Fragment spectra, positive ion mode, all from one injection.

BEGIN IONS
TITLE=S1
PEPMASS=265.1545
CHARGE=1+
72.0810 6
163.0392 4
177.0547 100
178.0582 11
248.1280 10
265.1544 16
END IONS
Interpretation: [M+H]+ of C14H20N2O3: Feruloylputrescine, COc1cc(C=CC(=O)NCCCCN)ccc1O. Estimated probability 0.97. Retention 2.1 min.
Candidates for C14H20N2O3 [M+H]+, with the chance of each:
  0.97 Feruloylputrescine, COc1cc(C=CC(=O)NCCCCN)ccc1O
  0.03 not listed
Peak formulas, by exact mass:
  72.0810: C4H10N+ from *CCCCN
  177.0547: C10H9O3+ feruloyl acylium
  248.1280: C14H18NO3+ (loss of NH3)
  265.1544: precursor

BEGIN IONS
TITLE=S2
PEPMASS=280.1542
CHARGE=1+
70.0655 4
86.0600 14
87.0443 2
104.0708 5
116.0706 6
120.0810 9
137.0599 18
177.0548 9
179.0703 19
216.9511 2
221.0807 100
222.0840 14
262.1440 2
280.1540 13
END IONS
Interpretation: Ion formula C15H22NO4+; adduct and structure open. Estimated probability 0.99. Retention 2.4 min.
Peak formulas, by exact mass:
  70.0655: C4H8N+
  86.0600: C4H8NO+ (loss of C11H14O3)
  104.0708: C4H10NO2+ (loss of C11H12O2)
  116.0706: C5H10NO2+ (loss of C10H12O2)
  120.0810: C8H10N+ (loss of C7H12O4)
  137.0599: C8H9O2+ (loss of C7H13NO2)
  177.0548: C10H9O3+ (loss of C5H13NO)
  179.0703: C10H11O3+ (loss of C5H11NO)
  221.0807: C12H13O4+ (loss of C3H9N)
  280.1540: precursor

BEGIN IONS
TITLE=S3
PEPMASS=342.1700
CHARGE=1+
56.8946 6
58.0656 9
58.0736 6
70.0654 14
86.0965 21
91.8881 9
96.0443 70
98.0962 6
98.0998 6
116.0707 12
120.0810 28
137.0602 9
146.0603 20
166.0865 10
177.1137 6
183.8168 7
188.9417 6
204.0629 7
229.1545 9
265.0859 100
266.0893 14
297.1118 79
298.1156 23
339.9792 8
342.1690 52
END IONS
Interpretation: Ion formula C20H24NO4+; adduct and structure open. Estimated probability 0.98. Retention 2.6 min.
Peak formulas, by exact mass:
  58.0656: C3H8N+
  70.0654: C4H8N+
  86.0965: C5H12N+
  96.0443: C5H6NO+
  98.0962: C6H12N+
  116.0707: C5H10NO2+
  120.0810: C8H10N+
  137.0602: C8H9O2+
  146.0603: C9H8NO+ (loss of C11H16O3)
  166.0865: C9H12NO2+ (loss of C11H12O2)
  265.0859: C17H13O3+ (loss of C3H11NO)
  297.1118: C18H17O4+ (loss of C2H7N)
  342.1690: precursor

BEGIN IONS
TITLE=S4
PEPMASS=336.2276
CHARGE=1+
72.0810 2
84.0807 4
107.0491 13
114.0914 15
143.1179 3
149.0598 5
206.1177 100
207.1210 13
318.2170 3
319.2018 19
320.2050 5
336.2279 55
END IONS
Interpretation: C18H30N3O3+; most likely C18H29N3O3 as [M+H]+. No structure assigned. Estimated probability 0.97. Retention 2.1 min.
Candidates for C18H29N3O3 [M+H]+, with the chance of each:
  0.22 CC(=O)NCCCCNCCCNC(=O)CCc1ccc(O)cc1 (in silico)
  0.78 not listed
Peak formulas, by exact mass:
  107.0491: C7H7O+
  114.0914: C6H12NO+
  149.0598: C9H9O2+ (loss of C9H21N3O)
  206.1177: C12H16NO2+ (loss of C6H14N2O)
  319.2018: C18H27N2O3+ (loss of NH3)
  336.2279: precursor

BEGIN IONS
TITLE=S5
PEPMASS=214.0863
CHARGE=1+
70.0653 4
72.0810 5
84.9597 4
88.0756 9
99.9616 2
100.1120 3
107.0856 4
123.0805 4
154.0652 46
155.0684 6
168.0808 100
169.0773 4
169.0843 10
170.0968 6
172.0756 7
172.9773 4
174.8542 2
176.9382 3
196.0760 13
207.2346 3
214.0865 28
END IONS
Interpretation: Ion formula C13H12NO2+; adduct and structure open. Estimated probability 1.00. Retention 2.1 min.
Peak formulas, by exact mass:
  154.0652: C11H8N+ (loss of C2H4O2)
  168.0808: C12H10N+ (loss of CH2O2)
  170.0968: C12H12N+ (loss of CO2)
  172.0756: C11H10NO+ (loss of C2H2O)
  196.0760: C13H10NO+ (loss of H2O)
  214.0865: precursor

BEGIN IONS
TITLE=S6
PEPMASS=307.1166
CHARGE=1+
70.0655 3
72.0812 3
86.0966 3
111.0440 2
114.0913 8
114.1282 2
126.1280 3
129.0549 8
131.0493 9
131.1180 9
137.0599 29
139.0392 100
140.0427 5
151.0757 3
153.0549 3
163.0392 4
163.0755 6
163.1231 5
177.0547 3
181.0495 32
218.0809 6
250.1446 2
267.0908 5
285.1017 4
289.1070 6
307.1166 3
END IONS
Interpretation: C16H19O6+; most likely C16H18O6 as [M+H]+. No structure assigned. Estimated probability 0.94. Retention 2.4 min.
Candidates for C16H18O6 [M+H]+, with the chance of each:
  0.19 COc1cc(CC(O)Cc2c(O)cc(O)cc2O)ccc1O (in silico)
  0.81 not listed
Peak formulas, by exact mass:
  129.0549: C6H9O3+ (loss of C10H10O3)
  131.0493: C9H7O+ (loss of C7H12O5)
  137.0599: C8H9O2+ (loss of C8H10O4)
  139.0392: C7H7O3+ (loss of C9H12O3)
  163.0755: C10H11O2+ (loss of C6H8O4)
  181.0495: C9H9O4+ (loss of C7H10O2)
  289.1070: C16H17O5+ (loss of H2O)
  307.1166: precursor

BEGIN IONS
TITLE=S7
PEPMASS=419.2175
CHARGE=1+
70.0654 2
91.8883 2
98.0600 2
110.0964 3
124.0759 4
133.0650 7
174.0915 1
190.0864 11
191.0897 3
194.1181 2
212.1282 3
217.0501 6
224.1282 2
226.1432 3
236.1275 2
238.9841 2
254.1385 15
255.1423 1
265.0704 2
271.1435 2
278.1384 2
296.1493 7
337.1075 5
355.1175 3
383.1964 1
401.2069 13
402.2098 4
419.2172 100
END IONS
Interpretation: C22H31N2O6+; most likely C22H30N2O6 as [M+H]+. No structure assigned. Estimated probability 0.93. Retention 2.5 min.
Peak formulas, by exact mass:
  70.0654: C4H8N+
  98.0600: C5H8NO+
  110.0964: C7H12N+
  124.0759: C7H10NO+
  133.0650: C9H9O+
  174.0915: C11H12NO+
  190.0864: C11H12NO2+
  194.1181: C11H16NO2+
  212.1282: C11H18NO3+
  217.0501: C12H9O4+
  224.1282: C12H18NO3+ (loss of C10H13NO3)
  226.1432: C12H20NO3+ (loss of C10H11NO3)
  236.1275: C13H18NO3+ (loss of C9H13NO3)
  254.1385: C13H20NO4+ (loss of C9H11NO2)
  265.0704: C13H13O6+ (loss of C9H18N2)
  271.1435: C16H19N2O2+ (loss of C6H12O4)
  278.1384: C15H20NO4+ (loss of C7H11NO2)
  296.1493: C15H22NO5+ (loss of C7H9NO)
  383.1964: C22H27N2O4+ (loss of 2 H2O)
  401.2069: C22H29N2O5+ (loss of H2O)
  419.2172: precursor

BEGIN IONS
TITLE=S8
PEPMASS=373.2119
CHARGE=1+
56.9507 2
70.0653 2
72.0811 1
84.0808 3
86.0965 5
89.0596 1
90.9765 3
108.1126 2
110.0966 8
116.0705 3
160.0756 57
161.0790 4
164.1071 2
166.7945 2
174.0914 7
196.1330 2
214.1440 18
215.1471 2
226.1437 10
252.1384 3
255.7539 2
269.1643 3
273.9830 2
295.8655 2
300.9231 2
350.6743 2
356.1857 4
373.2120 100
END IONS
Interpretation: Ion formula C21H29N2O4+; adduct and structure open. Likely class: Corynanthean-type alkaloids. Estimated probability 1.00. Retention 2.5 min.
Peak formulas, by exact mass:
  84.0808: C5H10N+
  86.0965: C5H12N+
  110.0966: C7H12N+
  116.0705: C5H10NO2+
  160.0756: C10H10NO+
  174.0914: C11H12NO+ (loss of C10H17NO3)
  214.1440: C11H20NO3+ (loss of C10H9NO)
  226.1437: C12H20NO3+ (loss of C9H9NO)
  252.1384: C17H18NO+ (loss of C4H11NO3)
  269.1643: C17H21N2O+ (loss of C4H8O3)
  356.1857: C21H26NO4+ (loss of NH3)
  373.2120: precursor

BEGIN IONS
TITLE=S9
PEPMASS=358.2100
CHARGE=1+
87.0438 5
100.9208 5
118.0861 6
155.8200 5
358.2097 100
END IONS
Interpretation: C18H29N3NaO3+; most likely C18H29N3O3 as [M+Na]+. No structure assigned. Likely class: Phenols. Another ion of the same compound would help confirm this. Estimated probability 0.92. Retention 2.1 min.
Peak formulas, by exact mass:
  87.0438: C4H7O2+
  118.0861: C5H12NO2+
  358.2097: precursor

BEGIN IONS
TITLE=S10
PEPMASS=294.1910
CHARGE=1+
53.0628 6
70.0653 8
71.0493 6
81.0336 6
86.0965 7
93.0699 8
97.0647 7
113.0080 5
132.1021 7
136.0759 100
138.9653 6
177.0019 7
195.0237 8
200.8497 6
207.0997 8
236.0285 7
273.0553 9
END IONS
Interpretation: Ion formula C13H28NO6+; adduct and structure open. Another ion of the same compound would help confirm this. Estimated probability 0.93. Retention 2.4 min.
Peak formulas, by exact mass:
  70.0653: C4H8N+
  71.0493: C4H7O+
  81.0336: C5H5O+
  86.0965: C5H12N+
  93.0699: C7H9+
  97.0647: C6H9O+ (loss of C7H19NO5)
  113.0080: CH5O6+ (loss of C12H23N)
  132.1021: C6H14NO2+ (loss of C7H14O4)
  136.0759: C8H10NO+ (loss of C5H18O5)

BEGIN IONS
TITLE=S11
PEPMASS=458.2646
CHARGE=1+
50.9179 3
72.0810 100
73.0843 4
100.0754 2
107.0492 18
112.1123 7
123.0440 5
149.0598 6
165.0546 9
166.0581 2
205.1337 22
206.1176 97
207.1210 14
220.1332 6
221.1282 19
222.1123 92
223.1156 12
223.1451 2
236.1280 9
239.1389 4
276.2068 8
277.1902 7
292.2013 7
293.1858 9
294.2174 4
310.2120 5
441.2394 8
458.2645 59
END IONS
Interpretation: C25H36N3O5+; most likely C25H35N3O5 as [M+H]+. No structure assigned. Likely class: Phenols. Estimated probability 0.99. Retention 2.5 min.
Candidates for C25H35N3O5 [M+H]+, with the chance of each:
  0.10 NCCCCN(CCCNC(=O)CCc1ccc(O)cc1)C(=O)CCc1ccc(O)c(O)c1 (in silico)
  0.06 NCCCCN(CCCNC(=O)CCc1ccc(O)c(O)c1)C(=O)CCc1ccc(O)cc1 (in silico)
  0.84 not listed
Peak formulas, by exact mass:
  72.0810: C4H10N+
  107.0492: C7H7O+
  112.1123: C7H14N+
  123.0440: C7H7O2+
  149.0598: C9H9O2+
  165.0546: C9H9O3+
  205.1337: C12H17N2O+
  206.1176: C12H16NO2+
  220.1332: C13H18NO2+
  221.1282: C12H17N2O2+
  222.1123: C12H16NO3+
  236.1280: C13H18NO3+
  276.2068: C16H26N3O+ (loss of C9H10O4)
  277.1902: C16H25N2O2+ (loss of C9H11NO3)
  292.2013: C16H26N3O2+ (loss of C9H10O3)
  293.1858: C16H25N2O3+ (loss of C9H11NO2)
  310.2120: C16H28N3O3+ (loss of C9H8O2)
  441.2394: C25H33N2O5+ (loss of NH3)
  458.2645: precursor

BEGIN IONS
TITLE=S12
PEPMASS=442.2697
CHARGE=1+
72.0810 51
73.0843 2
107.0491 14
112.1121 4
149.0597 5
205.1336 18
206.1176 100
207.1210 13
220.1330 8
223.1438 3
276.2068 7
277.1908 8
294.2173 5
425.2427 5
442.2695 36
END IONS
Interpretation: C25H36N3O4+; most likely C25H35N3O4 as [M+H]+. No structure assigned. Estimated probability 0.96. Retention 2.6 min.
Candidates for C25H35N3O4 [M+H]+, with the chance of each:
  0.17 NCCCCN(CCCNC(=O)CCc1ccc(O)cc1)C(=O)CCc1ccc(O)cc1 (in silico)
  0.03 O=C(CCc1ccc(O)cc1)NCCCCNCCCNC(=O)CCc1ccc(O)cc1 (in silico)
  0.80 not listed
Peak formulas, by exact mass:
  72.0810: C4H10N+
  107.0491: C7H7O+
  149.0597: C9H9O2+
  205.1336: C12H17N2O+
  206.1176: C12H16NO2+
  220.1330: C13H18NO2+
  276.2068: C16H26N3O+ (loss of C9H10O3)
  277.1908: C16H25N2O2+ (loss of C9H11NO2)
  294.2173: C16H28N3O2+ (loss of C9H8O2)
  425.2427: C25H33N2O4+ (loss of NH3)
  442.2695: precursor

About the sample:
Organism: Homo sapiens
MS platform: Q Exactive
Sample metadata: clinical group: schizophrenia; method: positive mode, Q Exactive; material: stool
Data set: Schizophrenia and aging study
